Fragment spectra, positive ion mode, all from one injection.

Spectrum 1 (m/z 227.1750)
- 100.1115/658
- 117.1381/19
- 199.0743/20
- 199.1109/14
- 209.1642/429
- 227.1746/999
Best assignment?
Composition C12H23N2O2+; not identified further. Retention time: 157 s.

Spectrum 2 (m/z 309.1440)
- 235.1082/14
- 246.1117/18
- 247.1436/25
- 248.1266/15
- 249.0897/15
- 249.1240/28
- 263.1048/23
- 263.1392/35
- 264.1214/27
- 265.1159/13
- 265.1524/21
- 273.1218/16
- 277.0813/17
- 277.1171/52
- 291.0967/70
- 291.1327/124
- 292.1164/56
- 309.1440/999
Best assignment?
Composition C15H21N2O5+; not identified further. Retention time: 158 s.

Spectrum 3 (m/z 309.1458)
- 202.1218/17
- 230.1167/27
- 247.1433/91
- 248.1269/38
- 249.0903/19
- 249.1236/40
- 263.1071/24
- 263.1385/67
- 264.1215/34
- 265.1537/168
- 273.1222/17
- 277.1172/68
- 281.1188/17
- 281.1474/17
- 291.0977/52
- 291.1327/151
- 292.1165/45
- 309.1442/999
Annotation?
Assigned ions: 291.1327 C15H19N2O4+, 265.1537 C14H21N2O3+, 247.1433 C14H19N2O2+. Composition C15H21N2O5+; not identified further. Retention time: 170 s.

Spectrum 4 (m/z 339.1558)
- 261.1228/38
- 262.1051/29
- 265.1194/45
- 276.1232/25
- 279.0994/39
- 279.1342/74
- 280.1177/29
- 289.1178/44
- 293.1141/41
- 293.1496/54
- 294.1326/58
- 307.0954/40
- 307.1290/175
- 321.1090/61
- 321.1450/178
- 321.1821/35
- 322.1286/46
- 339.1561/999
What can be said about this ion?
Level 4: C17H18N6O2 | [M+H]+. Retention time: 196 s.

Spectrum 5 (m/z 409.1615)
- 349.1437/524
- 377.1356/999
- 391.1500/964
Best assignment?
Main product ions: 391.1500 C22H24NaO5+, 377.1356 C21H22NaO5+. Composition C22H26NaO6+; not identified further. Retention time: 197 s.

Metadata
Source given for the study: environmental samples
Acquired on: Q Exactive
Sample: material: deep seawater dissolved organic matter; setting: Station M, Pacific, deep water (>500 m)
Project: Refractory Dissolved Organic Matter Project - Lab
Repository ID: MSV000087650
